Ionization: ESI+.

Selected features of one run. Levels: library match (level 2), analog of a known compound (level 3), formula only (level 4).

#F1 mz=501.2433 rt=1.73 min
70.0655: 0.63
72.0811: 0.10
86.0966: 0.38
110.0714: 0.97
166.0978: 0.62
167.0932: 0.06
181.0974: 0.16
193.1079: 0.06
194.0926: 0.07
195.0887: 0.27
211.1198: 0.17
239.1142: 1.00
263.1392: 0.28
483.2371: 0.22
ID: Ion C24H33N6O6+, likely [M+H]+ of C24H32N6O6; structure open. Class: Polypeptides.
Candidates for C24H32N6O6 [M+H]+, with the chance of each: CC(O)C(NC(=O)C(N)Cc1cnc[nH]1)C(=O)N1CCCC1C(=O)NC(Cc1ccccc1)C(=O)O (in silico) (21%) | none of these (79%)
Peak formulas, by exact mass: 483.2371: C24H31N6O5+ (H2O lost) | 263.1392: C14H19N2O3+ | 239.1142: C10H15N4O3+ | 211.1198: C9H15N4O2+ | 195.0887: C8H11N4O2+ | 194.0926: C9H12N3O2+ | 181.0974: C9H13N2O2+ | 167.0932: C7H11N4O+ | 166.0978: C8H12N3O+ | 110.0714: C5H8N3+ | 86.0966: C5H12N+ | 72.0811: C4H10N+ | 70.0655: C4H8N+

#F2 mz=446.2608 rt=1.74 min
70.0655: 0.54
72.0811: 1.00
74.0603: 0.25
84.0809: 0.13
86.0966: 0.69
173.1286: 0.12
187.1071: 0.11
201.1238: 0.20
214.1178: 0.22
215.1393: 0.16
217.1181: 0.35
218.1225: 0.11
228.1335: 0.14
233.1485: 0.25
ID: Ion C19H36N5O7+, likely [M+H]+ of C19H35N5O7; structure open.
Peak formulas, by exact mass: 228.1335: C10H18N3O3+ | 217.1181: C9H17N2O4+ | 215.1393: C10H19N2O3+ | 214.1178: C9H16N3O3+ | 201.1238: C9H17N2O3+ | 187.1071: C8H15N2O3+ | 173.1286: C8H17N2O2+ | 86.0966: C5H12N+ | 84.0809: C5H10N+ | 74.0603: C3H8NO+ | 72.0811: C4H10N+ | 70.0655: C4H8N+

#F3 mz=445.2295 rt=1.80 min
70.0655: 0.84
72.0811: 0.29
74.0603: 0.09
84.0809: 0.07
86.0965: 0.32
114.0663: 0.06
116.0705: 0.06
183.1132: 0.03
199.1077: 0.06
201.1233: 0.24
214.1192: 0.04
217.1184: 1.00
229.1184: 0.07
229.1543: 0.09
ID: Ion C19H33N4O8+, likely [M+H]+ of C19H32N4O8; structure open. Class: Polypeptides.
Peak formulas, by exact mass: 229.1543: C11H21N2O3+ | 229.1184: C10H17N2O4+ | 217.1184: C9H17N2O4+ | 201.1233: C9H17N2O3+ | 199.1077: C9H15N2O3+ | 116.0705: C5H10NO2+ | 114.0663: C4H8N3O+ | 86.0965: C5H12N+ | 84.0809: C5H10N+ | 74.0603: C3H8NO+ | 72.0811: C4H10N+ | 70.0655: C4H8N+

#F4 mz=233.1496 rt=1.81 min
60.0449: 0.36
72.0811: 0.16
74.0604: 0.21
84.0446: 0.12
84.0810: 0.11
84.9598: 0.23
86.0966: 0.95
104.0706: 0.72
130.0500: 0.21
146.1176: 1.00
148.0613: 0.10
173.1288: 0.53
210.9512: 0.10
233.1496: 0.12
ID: Ion C10H21N2O4+, likely [M+H]+ of C10H20N2O4; structure open.
Candidates for C10H20N2O4 [M+H]+, with the chance of each: COC(=O)C(CC(C)C)NC(=O)C(N)CO (in silico) (10%) | CCC(C)C(NC(=O)C(N)CO)C(=O)OC (in silico) (4%) | none of these (86%)
Peak formulas, by exact mass: 233.1496: precursor | 173.1288: C8H17N2O2+ (C2H4O2 lost) | 148.0613: C5H10NO4+ (C5H11N lost) | 146.1176: C7H16NO2+ (C3H5NO2 lost) | 130.0500: C5H8NO3+ (C5H13NO lost) | 104.0706: C4H10NO2+ (C6H11NO2 lost) | 86.0966: C5H12N+ (C5H9NO4 lost) | 84.0810: C5H10N+ (C5H11NO4 lost) | 84.0446: C4H6NO+ (C6H15NO3 lost) | 74.0604: C3H8NO+ (C7H13NO3 lost) | 72.0811: C4H10N+ (C6H11NO4 lost) | 60.0449: C2H6NO+ (C8H15NO3 lost)

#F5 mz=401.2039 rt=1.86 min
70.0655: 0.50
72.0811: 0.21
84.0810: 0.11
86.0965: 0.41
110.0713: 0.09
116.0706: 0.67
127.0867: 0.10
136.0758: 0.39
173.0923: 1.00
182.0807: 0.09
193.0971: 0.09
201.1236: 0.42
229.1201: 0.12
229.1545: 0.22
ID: Ion C17H29N4O7+, likely [M+H]+ of C17H28N4O7; structure open. Class: Polypeptides.
Candidates for C17H28N4O7 [M+H]+, with the chance of each: CC(C)CC(N)C(=O)NC(CC(=O)O)C(=O)N1CCCC1C(=O)NCC(=O)O (in silico) (5%) | CC(C)CC(NC(=O)C(N)CC(=O)O)C(=O)N1CCCC1C(=O)NCC(=O)O (in silico) (4%) | CCC(C)C(NC(=O)C(N)CC(=O)O)C(=O)N1CCCC1C(=O)NCC(=O)O (in silico) (3%) | none of these (88%)
Peak formulas, by exact mass: 229.1545: C11H21N2O3+ (C6H8N2O4 lost) | 201.1236: C9H17N2O3+ | 193.0971: C10H13N2O2+ | 182.0807: C9H12NO3+ | 173.0923: C7H13N2O3+ | 136.0758: C8H10NO+ | 127.0867: C6H11N2O+ | 116.0706: C5H10NO2+ | 110.0713: C5H8N3+ | 86.0965: C5H12N+ | 84.0810: C5H10N+ | 72.0811: C4H10N+ | 70.0655: C4H8N+

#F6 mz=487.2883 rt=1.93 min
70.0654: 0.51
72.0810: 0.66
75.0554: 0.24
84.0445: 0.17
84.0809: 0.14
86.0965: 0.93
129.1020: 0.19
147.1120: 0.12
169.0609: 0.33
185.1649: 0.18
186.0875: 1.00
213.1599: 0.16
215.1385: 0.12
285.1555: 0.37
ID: Ion C21H39N6O7+, likely [M+H]+ of C21H38N6O7; structure open. Class: Carboxylic acids and derivatives.
Peak formulas, by exact mass: 285.1555: C12H21N4O4+ | 215.1385: C10H19N2O3+ | 213.1599: C11H21N2O2+ | 186.0875: C7H12N3O3+ | 185.1649: C10H21N2O+ | 169.0609: C7H9N2O3+ | 147.1120: C6H15N2O2+ | 129.1020: C6H13N2O+ | 86.0965: C5H12N+ | 84.0809: C5H10N+ | 84.0445: C4H6NO+ | 75.0554: C2H7N2O+ | 72.0810: C4H10N+ | 70.0654: C4H8N+

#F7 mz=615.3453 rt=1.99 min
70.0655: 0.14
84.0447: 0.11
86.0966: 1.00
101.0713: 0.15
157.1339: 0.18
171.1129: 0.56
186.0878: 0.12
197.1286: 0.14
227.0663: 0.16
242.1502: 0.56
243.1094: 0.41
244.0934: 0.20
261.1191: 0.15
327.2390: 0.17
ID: Ion C26H47N8O9+, likely [M+H]+ of C26H46N8O9; structure open.
Peak formulas, by exact mass: 327.2390: C16H31N4O3+ | 261.1191: C9H17N4O5+ | 242.1502: C11H20N3O3+ | 227.0663: C9H11N2O5+ | 197.1286: C10H17N2O2+ | 186.0878: C7H12N3O3+ | 171.1129: C8H15N2O2+ | 157.1339: C8H17N2O+ | 101.0713: C4H9N2O+ | 86.0966: C5H12N+ | 84.0447: C4H6NO+ | 70.0655: C4H8N+

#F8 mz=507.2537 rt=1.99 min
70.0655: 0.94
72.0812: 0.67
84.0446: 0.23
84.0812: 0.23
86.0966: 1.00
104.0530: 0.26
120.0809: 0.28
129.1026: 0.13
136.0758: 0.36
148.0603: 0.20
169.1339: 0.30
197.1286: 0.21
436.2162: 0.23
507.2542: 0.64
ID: Ion formula C21H36N6NaO7+; adduct and structure open. Another ion of the same compound would help confirm this.
Peak formulas, by exact mass: 507.2542: precursor | 436.2162: C18H31N5NaO6+ (C3H5NO lost) | 197.1286: C10H17N2O2+ | 169.1339: C9H17N2O+ | 136.0758: C8H10NO+ | 129.1026: C6H13N2O+ | 120.0809: C8H10N+ | 86.0966: C5H12N+ | 84.0812: C5H10N+ | 84.0446: C4H6NO+ | 72.0812: C4H10N+ | 70.0655: C4H8N+

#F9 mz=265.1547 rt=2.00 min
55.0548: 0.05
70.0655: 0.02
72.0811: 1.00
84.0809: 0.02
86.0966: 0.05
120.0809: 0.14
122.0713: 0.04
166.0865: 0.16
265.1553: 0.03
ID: Neutral formula C14H20N2O3 ([M+H]+); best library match Valylphenylalanine, SMILES CC(C)C(N)C(=O)NC(Cc1ccccc1)C(=O)O.
Peak formulas, by exact mass: 265.1553: precursor | 166.0865: C9H12NO2+ (*NC(Cc1ccccc1)C(=O)O) | 120.0809: C8H10N+ phenylalanine immonium | 86.0966: C5H12N+ (C9H9NO3 lost) | 84.0809: C5H10N+ (C9H11NO3 lost) | 72.0811: C4H10N+ valine immonium | 70.0655: C4H8N+ (C10H13NO3 lost) | 55.0548: C4H7+

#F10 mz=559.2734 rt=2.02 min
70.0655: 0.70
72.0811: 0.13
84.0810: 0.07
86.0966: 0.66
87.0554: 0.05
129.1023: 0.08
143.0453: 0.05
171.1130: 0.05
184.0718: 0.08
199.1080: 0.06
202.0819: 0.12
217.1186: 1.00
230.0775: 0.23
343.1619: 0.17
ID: Ion C23H39N6O10+, likely [M+H]+ of C23H38N6O10; structure open. Class: Polypeptides.
Peak formulas, by exact mass: 230.0775: C8H12N3O5+ | 217.1186: C9H17N2O4+ | 202.0819: C7H12N3O4+ | 199.1080: C9H15N2O3+ | 184.0718: C7H10N3O3+ | 171.1130: C8H15N2O2+ | 143.0453: C5H7N2O3+ | 129.1023: C6H13N2O+ | 87.0554: C3H7N2O+ | 86.0966: C5H12N+ | 84.0810: C5H10N+ | 72.0811: C4H10N+ | 70.0655: C4H8N+

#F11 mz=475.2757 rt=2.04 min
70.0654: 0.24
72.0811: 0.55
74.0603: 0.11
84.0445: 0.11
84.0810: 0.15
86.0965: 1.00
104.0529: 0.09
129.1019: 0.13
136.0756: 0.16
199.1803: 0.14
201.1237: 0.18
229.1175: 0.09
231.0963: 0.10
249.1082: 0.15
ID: Ion formula C21H39N4O8+; adduct and structure open.
Peak formulas, by exact mass: 249.1082: C9H17N2O6+ | 229.1175: C10H17N2O4+ | 201.1237: C9H17N2O3+ | 199.1803: C11H23N2O+ | 136.0756: C8H10NO+ | 129.1019: C6H13N2O+ | 86.0965: C5H12N+ | 84.0810: C5H10N+ | 84.0445: C4H6NO+ | 74.0603: C3H8NO+ | 72.0811: C4H10N+ | 70.0654: C4H8N+

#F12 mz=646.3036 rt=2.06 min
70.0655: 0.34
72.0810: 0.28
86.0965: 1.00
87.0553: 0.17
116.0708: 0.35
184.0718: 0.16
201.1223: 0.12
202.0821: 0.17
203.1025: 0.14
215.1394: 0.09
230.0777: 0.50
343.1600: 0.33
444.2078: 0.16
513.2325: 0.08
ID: Ion C26H44N7O12+, likely [M+H]+ of C26H43N7O12; structure open. Class: Carboxylic acids and derivatives.
Peak formulas, by exact mass: 215.1394: C10H19N2O3+ | 203.1025: C8H15N2O4+ | 202.0821: C7H12N3O4+ | 184.0718: C7H10N3O3+ | 116.0708: C5H10NO2+ | 87.0553: C3H7N2O+ | 86.0965: C5H12N+ | 72.0810: C4H10N+ | 70.0655: C4H8N+

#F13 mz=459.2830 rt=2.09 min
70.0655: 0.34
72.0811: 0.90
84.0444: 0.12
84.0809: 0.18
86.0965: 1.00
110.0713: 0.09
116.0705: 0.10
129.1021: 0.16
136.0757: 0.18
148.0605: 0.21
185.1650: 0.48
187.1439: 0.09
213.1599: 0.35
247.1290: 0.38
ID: Ion C21H39N4O7+, likely [M+H]+ of C21H38N4O7; structure open. Class: Polypeptides.
Peak formulas, by exact mass: 247.1290: C10H19N2O5+ | 213.1599: C11H21N2O2+ | 187.1439: C9H19N2O2+ | 185.1650: C10H21N2O+ | 148.0605: C5H10NO4+ | 136.0757: C8H10NO+ | 129.1021: C6H13N2O+ | 116.0705: C5H10NO2+ | 110.0713: C5H8N3+ | 86.0965: C5H12N+ | 84.0809: C5H10N+ | 84.0444: C4H6NO+ | 72.0811: C4H10N+ | 70.0655: C4H8N+

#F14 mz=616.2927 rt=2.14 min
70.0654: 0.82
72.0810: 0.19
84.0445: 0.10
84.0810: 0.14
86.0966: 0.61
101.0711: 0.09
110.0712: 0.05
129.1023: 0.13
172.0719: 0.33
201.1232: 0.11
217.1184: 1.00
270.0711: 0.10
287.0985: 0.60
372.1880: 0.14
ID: Ion C25H42N7O11+, likely [M+H]+ of C25H41N7O11; structure open. Class: Peptidomimetics.
Peak formulas, by exact mass: 217.1184: C9H17N2O4+ | 201.1232: C9H17N2O3+ | 172.0719: C6H10N3O3+ | 129.1023: C6H13N2O+ | 110.0712: C5H8N3+ | 101.0711: C4H9N2O+ | 86.0966: C5H12N+ | 84.0810: C5H10N+ | 84.0445: C4H6NO+ | 72.0810: C4H10N+ | 70.0654: C4H8N+

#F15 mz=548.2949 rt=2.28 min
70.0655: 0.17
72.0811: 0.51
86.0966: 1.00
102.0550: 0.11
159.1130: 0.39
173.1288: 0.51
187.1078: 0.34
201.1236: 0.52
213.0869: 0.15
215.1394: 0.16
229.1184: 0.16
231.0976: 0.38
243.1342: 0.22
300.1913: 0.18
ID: Ion C23H42N5O10+, likely [M+H]+ of C23H41N5O10; structure open.
Candidates for C23H41N5O10 [M+H]+, with the chance of each: CC(C)CC(NC(=O)C(NC(=O)C(N)CO)C(C)C)C(=O)NC(CCC(=O)O)C(=O)NC(C(=O)O)C(C)O (in silico) (12%) | none of these (88%)
Peak formulas, by exact mass: 300.1913: C14H26N3O4+ | 243.1342: C11H19N2O4+ | 231.0976: C9H15N2O5+ | 229.1184: C10H17N2O4+ | 215.1394: C10H19N2O3+ | 213.0869: C9H13N2O4+ | 201.1236: C9H17N2O3+ | 187.1078: C8H15N2O3+ | 173.1288: C8H17N2O2+ | 159.1130: C7H15N2O2+ | 102.0550: C4H8NO2+ | 86.0966: C5H12N+ | 72.0811: C4H10N+ | 70.0655: C4H8N+

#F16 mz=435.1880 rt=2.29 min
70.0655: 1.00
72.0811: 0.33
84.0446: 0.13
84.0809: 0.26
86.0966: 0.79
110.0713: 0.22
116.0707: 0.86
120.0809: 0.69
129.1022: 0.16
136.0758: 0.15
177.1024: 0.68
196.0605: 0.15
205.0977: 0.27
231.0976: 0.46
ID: Ion C20H27N4O7+, likely [M+H]+ of C20H26N4O7; structure open.
Candidates for C20H26N4O7 [M+H]+, with the chance of each: NCC(=O)NC(Cc1ccccc1)C(=O)NC(CC(=O)O)C(=O)N1CCCC1C(=O)O (in silico) (22%) | none of these (78%)
Peak formulas, by exact mass: 231.0976: C9H15N2O5+ | 205.0977: C11H13N2O2+ | 196.0605: C9H10NO4+ | 177.1024: C10H13N2O+ | 136.0758: C8H10NO+ | 129.1022: C6H13N2O+ | 120.0809: C8H10N+ | 116.0707: C5H10NO2+ | 110.0713: C5H8N3+ | 86.0966: C5H12N+ | 84.0809: C5H10N+ | 84.0446: C4H6NO+ | 72.0811: C4H10N+ | 70.0655: C4H8N+

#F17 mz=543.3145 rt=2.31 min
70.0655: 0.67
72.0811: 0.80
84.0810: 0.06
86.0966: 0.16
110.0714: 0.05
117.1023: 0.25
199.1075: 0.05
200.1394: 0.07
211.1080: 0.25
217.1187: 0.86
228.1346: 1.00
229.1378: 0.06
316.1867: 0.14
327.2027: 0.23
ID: Ion C24H43N6O8+, likely [M+H]+ of C24H42N6O8; structure open. Class: Carboxylic acids and derivatives.
Candidates for C24H42N6O8 [M+H]+, with the chance of each: CC(C)C(N)C(=O)NC(CCC(N)=O)C(=O)NC(C(=O)N1CCCC1C(=O)NC(C(=O)O)C(C)O)C(C)C (in silico) (10%) | none of these (90%)
Peak formulas, by exact mass: 316.1867: C14H26N3O5+ | 228.1346: C10H18N3O3+ | 217.1187: C9H17N2O4+ | 211.1080: C10H15N2O3+ | 200.1394: C9H18N3O2+ | 199.1075: C9H15N2O3+ | 117.1023: C5H13N2O+ | 110.0714: C5H8N3+ | 86.0966: C5H12N+ | 84.0810: C5H10N+ | 72.0811: C4H10N+ | 70.0655: C4H8N+

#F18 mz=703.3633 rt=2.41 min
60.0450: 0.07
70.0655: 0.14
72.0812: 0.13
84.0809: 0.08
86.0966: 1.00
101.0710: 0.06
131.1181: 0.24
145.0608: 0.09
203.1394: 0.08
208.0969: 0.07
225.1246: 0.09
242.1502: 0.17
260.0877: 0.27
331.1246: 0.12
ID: Ion C29H51N8O12+, likely [M+H]+ of C29H50N8O12; structure open.
Peak formulas, by exact mass: 260.0877: C9H14N3O6+ | 242.1502: C11H20N3O3+ | 225.1246: C11H17N2O3+ | 208.0969: C11H14NO3+ | 203.1394: C9H19N2O3+ | 145.0608: C5H9N2O3+ | 131.1181: C6H15N2O+ | 101.0710: C4H9N2O+ | 86.0966: C5H12N+ | 84.0809: C5H10N+ | 72.0812: C4H10N+ | 70.0655: C4H8N+ | 60.0450: C2H6NO+

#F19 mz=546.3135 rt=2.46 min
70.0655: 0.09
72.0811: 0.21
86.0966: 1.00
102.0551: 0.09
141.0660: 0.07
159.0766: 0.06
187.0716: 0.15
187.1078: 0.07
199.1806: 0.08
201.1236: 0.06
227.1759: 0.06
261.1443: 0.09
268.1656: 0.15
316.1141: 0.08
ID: Ion C24H44N5O9+, likely [M+H]+ of C24H43N5O9; structure open.
Peak formulas, by exact mass: 316.1141: C12H18N3O7+ | 268.1656: C13H22N3O3+ | 261.1443: C11H21N2O5+ | 227.1759: C12H23N2O2+ | 201.1236: C9H17N2O3+ | 199.1806: C11H23N2O+ | 187.1078: C8H15N2O3+ | 187.0716: C7H11N2O4+ | 159.0766: C6H11N2O3+ | 141.0660: C6H9N2O2+ | 102.0551: C4H8NO2+ | 86.0966: C5H12N+ | 72.0811: C4H10N+ | 70.0655: C4H8N+

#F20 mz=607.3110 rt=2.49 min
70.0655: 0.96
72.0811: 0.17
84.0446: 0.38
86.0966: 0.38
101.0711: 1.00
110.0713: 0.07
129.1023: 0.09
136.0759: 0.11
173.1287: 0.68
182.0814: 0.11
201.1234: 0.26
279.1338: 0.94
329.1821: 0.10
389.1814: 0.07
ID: Ion C28H43N6O9+, likely [M+H]+ of C28H42N6O9; structure open. Class: Polypeptides.
Peak formulas, by exact mass: 279.1338: C14H19N2O4+ | 201.1234: C9H17N2O3+ | 182.0814: C9H12NO3+ | 173.1287: C8H17N2O2+ | 136.0759: C8H10NO+ | 129.1023: C6H13N2O+ | 110.0713: C5H8N3+ | 101.0711: C4H9N2O+ | 86.0966: C5H12N+ | 84.0446: C4H6NO+ | 72.0811: C4H10N+ | 70.0655: C4H8N+

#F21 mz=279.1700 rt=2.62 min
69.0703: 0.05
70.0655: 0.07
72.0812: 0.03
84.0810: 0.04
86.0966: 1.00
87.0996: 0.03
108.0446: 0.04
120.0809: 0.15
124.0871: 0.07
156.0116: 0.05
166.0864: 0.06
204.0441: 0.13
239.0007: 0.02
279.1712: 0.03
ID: Ion C15H23N2O3+, likely [M+H]+ of C15H22N2O3; structure open.
Candidates for C15H22N2O3 [M+H]+, with the chance of each: H-Ile-Phe, CCC(C)C(N)C(=O)NC(Cc1ccccc1)C(=O)O (16%) | H-Leu-Phe-OH, CC(C)CC(N)C(=O)NC(Cc1ccccc1)C(=O)O (12%) | none of these (72%)
Peak formulas, by exact mass: 279.1712: precursor | 166.0864: C9H12NO2+ (C6H11NO lost) | 120.0809: C8H10N+ (C7H13NO3 lost) | 108.0446: C6H6NO+ (C9H17NO2 lost) | 86.0966: C5H12N+ (C10H11NO3 lost) | 70.0655: C4H8N+ | 69.0703: C5H9+

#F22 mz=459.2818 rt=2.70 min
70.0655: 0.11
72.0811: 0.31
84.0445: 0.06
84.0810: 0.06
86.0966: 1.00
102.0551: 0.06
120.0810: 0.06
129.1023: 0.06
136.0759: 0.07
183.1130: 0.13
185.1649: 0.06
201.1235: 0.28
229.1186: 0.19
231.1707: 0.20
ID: Ion formula C21H39N4O7+; adduct and structure open.
Peak formulas, by exact mass: 231.1707: C11H23N2O3+ | 229.1186: C10H17N2O4+ | 201.1235: C9H17N2O3+ | 185.1649: C10H21N2O+ | 183.1130: C9H15N2O2+ | 136.0759: C8H10NO+ | 129.1023: C6H13N2O+ | 120.0810: C8H10N+ | 102.0551: C4H8NO2+ | 86.0966: C5H12N+ | 84.0810: C5H10N+ | 84.0445: C4H6NO+ | 72.0811: C4H10N+ | 70.0655: C4H8N+

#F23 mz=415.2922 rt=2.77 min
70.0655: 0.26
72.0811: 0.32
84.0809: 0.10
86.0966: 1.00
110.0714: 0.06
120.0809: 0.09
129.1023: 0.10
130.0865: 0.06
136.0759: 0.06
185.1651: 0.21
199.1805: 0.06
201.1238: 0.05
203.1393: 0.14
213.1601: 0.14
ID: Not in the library, but it fragments like leucylvalyllysine (CC(C)CC(N)C(=O)NC(C(=O)NC(CCCCN)C(=O)O)C(C)C) offset by +56.0262 = +C3H4O. So [M+H]+ of C20H38N4O5. The scaffold is a hypothesis.
Peak formulas, by exact mass: 213.1601: C11H21N2O2+ | 203.1393: C9H19N2O3+ | 185.1651: C10H21N2O+ | 130.0865: C6H12NO2+ | 129.1023: C6H13N2O+ | 110.0714: C5H8N3+ | 86.0966: C5H12N+ | 84.0809: C5H10N+ | 72.0811: C4H10N+ | 70.0655: C4H8N+

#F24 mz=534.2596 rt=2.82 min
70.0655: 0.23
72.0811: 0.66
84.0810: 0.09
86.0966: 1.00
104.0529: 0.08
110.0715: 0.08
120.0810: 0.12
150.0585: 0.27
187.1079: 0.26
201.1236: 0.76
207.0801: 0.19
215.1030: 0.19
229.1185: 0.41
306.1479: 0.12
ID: Ion C22H40N5O8S+, likely [M+H]+ of C22H39N5O8S; structure open.
Peak formulas, by exact mass: 229.1185: C10H17N2O4+ | 215.1030: C9H15N2O4+ | 201.1236: C9H17N2O3+ | 187.1079: C8H15N2O3+ | 150.0585: C5H12NO2S+ | 120.0810: C8H10N+ | 110.0715: C5H8N3+ | 104.0529: C4H10NS+ | 86.0966: C5H12N+ | 84.0810: C5H10N+ | 72.0811: C4H10N+ | 70.0655: C4H8N+

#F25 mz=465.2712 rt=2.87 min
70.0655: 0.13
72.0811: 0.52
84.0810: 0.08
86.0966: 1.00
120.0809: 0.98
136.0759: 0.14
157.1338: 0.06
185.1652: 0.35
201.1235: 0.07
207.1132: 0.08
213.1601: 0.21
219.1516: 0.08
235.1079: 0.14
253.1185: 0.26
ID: Ion formula C23H37N4O6+; adduct and structure open. Class: Polypeptides.
Peak formulas, by exact mass: 253.1185: C12H17N2O4+ | 235.1079: C12H15N2O3+ | 213.1601: C11H21N2O2+ | 207.1132: C11H15N2O2+ | 201.1235: C9H17N2O3+ | 185.1652: C10H21N2O+ | 157.1338: C8H17N2O+ | 136.0759: C8H10NO+ | 120.0809: C8H10N+ | 86.0966: C5H12N+ | 84.0810: C5H10N+ | 72.0811: C4H10N+ | 70.0655: C4H8N+

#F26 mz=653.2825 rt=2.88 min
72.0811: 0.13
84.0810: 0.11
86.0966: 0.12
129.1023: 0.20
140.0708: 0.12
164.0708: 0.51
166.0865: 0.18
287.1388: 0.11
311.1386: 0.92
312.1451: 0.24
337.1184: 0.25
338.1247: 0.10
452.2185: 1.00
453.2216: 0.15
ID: Best formula C36H39F3N2O6 as [M+H]+; not identified further.
Peak formulas, by exact mass: 312.1451: C15H22NO6+ | 311.1386: C18H19N2O3+ | 287.1388: C16H19N2O3+ | 166.0865: C9H12NO2+ | 164.0708: C9H10NO2+ | 140.0708: C7H10NO2+ | 129.1023: C6H13N2O+ | 86.0966: C5H12N+ | 84.0810: C5H10N+ | 72.0811: C4H10N+

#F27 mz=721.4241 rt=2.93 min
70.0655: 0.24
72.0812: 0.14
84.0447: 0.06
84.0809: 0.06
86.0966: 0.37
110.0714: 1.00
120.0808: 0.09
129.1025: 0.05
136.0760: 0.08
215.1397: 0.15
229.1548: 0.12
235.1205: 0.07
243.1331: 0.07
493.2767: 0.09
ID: Ion C34H57N8O9+, likely [M+H]+ of C34H56N8O9; structure open.
Peak formulas, by exact mass: 493.2767: C23H37N6O6+ | 229.1548: C11H21N2O3+ | 215.1397: C10H19N2O3+ | 136.0760: C8H10NO+ | 129.1025: C6H13N2O+ | 120.0808: C8H10N+ | 110.0714: C5H8N3+ | 86.0966: C5H12N+ | 84.0809: C5H10N+ | 84.0447: C4H6NO+ | 72.0812: C4H10N+ | 70.0655: C4H8N+

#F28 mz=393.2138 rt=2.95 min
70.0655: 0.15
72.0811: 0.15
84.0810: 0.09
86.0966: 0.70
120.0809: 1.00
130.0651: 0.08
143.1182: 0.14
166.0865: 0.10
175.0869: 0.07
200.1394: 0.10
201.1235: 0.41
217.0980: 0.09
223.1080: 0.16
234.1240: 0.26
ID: Ion C19H29N4O5+, likely [M+H]+ of C19H28N4O5; structure open. Class: Polypeptides.
Peak formulas, by exact mass: 234.1240: C12H16N3O2+ (C7H13NO3 lost) | 223.1080: C11H15N2O3+ (C8H14N2O2 lost) | 217.0980: C12H13N2O2+ (C7H16N2O3 lost) | 201.1235: C9H17N2O3+ (C10H12N2O2 lost) | 200.1394: C9H18N3O2+ (C10H11NO3 lost) | 175.0869: C10H11N2O+ | 166.0865: C9H12NO2+ | 143.1182: C7H15N2O+ | 130.0651: C9H8N+ | 120.0809: C8H10N+ | 86.0966: C5H12N+ | 84.0810: C5H10N+ | 72.0811: C4H10N+ | 70.0655: C4H8N+

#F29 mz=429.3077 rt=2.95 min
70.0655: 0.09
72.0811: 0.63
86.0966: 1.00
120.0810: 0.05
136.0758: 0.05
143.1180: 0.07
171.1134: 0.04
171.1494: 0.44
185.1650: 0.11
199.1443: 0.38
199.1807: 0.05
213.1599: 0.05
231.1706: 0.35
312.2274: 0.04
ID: Ion C21H41N4O5+, likely [M+H]+ of C21H40N4O5; structure open.
Candidates for C21H40N4O5 [M+H]+, with the chance of each: CC(C)CC(NC(=O)C(NC(=O)C(N)C(C)C)C(C)C)C(=O)NC(C(=O)O)C(C)C (in silico) (9%) | CCC(C)C(NC(=O)C(NC(=O)C(N)C(C)C)C(C)C)C(=O)NC(C(=O)O)C(C)C (in silico) (3%) | none of these (88%)
Peak formulas, by exact mass: 312.2274: C16H30N3O3+ (C5H11NO2 lost) | 231.1706: C11H23N2O3+ (C10H18N2O2 lost) | 213.1599: C11H21N2O2+ | 199.1807: C11H23N2O+ | 199.1443: C10H19N2O2+ | 185.1650: C10H21N2O+ | 171.1494: C9H19N2O+ | 143.1180: C7H15N2O+ | 136.0758: C8H10NO+ | 120.0810: C8H10N+ | 86.0966: C5H12N+ | 72.0811: C4H10N+ | 70.0655: C4H8N+

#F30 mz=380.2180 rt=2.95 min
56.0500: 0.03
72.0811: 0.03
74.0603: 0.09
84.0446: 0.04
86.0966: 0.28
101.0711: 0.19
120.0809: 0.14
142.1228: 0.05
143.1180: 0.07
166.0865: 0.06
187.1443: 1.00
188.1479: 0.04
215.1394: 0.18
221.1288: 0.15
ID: Ion C19H30N3O5+, likely [M+H]+ of C19H29N3O5; structure open. Class: Polypeptides.
Candidates for C19H29N3O5 [M+H]+, with the chance of each: Thr-Ile-Phe, CCC(C)C(NC(=O)C(N)C(C)O)C(=O)NC(Cc1ccccc1)C(=O)O (44%) | Thr-Leu-Phe, CC(C)CC(NC(=O)C(N)C(C)O)C(=O)NC(Cc1ccccc1)C(=O)O (7%) | none of these (49%)
Peak formulas, by exact mass: 221.1288: C12H17N2O2+ (C7H13NO3 lost) | 215.1394: C10H19N2O3+ (C9H11NO2 lost) | 187.1443: C9H19N2O2+ (C10H11NO3 lost) | 166.0865: C9H12NO2+ | 143.1180: C7H15N2O+ | 142.1228: C8H16NO+ | 120.0809: C8H10N+ | 101.0711: C4H9N2O+ | 86.0966: C5H12N+ | 74.0603: C3H8NO+

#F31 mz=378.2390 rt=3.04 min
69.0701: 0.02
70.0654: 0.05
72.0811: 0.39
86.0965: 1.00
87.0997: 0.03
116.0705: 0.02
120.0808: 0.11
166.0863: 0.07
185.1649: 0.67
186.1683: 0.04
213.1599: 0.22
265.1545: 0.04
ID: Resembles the [M+H]+ spectrum of Leucylvaline (CC(C)CC(N)C(=O)NC(C(=O)O)C(C)C, m/z 231.1703); the precursor differs by +C9H9NO. So [M+H]+ of C20H31N3O4. The link is tentative.
Peak formulas, by exact mass: 265.1545: C14H21N2O3+ (C6H11NO lost) | 185.1649: C10H21N2O+ (C10H11NO3 lost) | 116.0705: C5H10NO2+ | 86.0965: C5H12N+ | 72.0811: C4H10N+ | 70.0654: C4H8N+ | 69.0701: C5H9+

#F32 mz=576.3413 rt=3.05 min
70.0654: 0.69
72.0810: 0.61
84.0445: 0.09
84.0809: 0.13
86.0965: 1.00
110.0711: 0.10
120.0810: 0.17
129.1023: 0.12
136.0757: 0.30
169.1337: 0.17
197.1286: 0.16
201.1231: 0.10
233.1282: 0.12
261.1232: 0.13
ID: Ion C29H46N5O7+, likely [M+H]+ of C29H45N5O7; structure open. Class: Polypeptides.
Candidates for C29H45N5O7 [M+H]+, with the chance of each: CC(C)C(NC(=O)C(NC(=O)C(NC(=O)C1CCCN1C(=O)C(N)Cc1ccc(O)cc1)C(C)C)C(C)C)C(=O)O (in silico) (22%) | none of these (78%)
Peak formulas, by exact mass: 261.1232: C14H17N2O3+ | 233.1282: C13H17N2O2+ | 201.1231: C9H17N2O3+ | 197.1286: C10H17N2O2+ | 169.1337: C9H17N2O+ | 136.0757: C8H10NO+ | 129.1023: C6H13N2O+ | 120.0810: C8H10N+ | 110.0711: C5H8N3+ | 86.0965: C5H12N+ | 84.0809: C5H10N+ | 84.0445: C4H6NO+ | 72.0810: C4H10N+ | 70.0654: C4H8N+

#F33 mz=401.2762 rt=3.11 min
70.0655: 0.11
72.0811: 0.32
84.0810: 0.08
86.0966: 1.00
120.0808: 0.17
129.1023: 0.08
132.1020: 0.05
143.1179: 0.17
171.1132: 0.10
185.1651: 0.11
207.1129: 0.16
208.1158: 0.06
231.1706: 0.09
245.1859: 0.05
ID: Ion C19H37N4O5+, likely [M+H]+ of C19H36N4O5; structure open.
Peak formulas, by exact mass: 245.1859: C12H25N2O3+ (C7H12N2O2 lost) | 231.1706: C11H23N2O3+ (C8H14N2O2 lost) | 207.1129: C11H15N2O2+ (C8H22N2O3 lost) | 185.1651: C10H21N2O+ | 171.1132: C8H15N2O2+ | 143.1179: C7H15N2O+ | 132.1020: C6H14NO2+ | 129.1023: C6H13N2O+ | 120.0808: C8H10N+ | 86.0966: C5H12N+ | 84.0810: C5H10N+ | 72.0811: C4H10N+ | 70.0655: C4H8N+
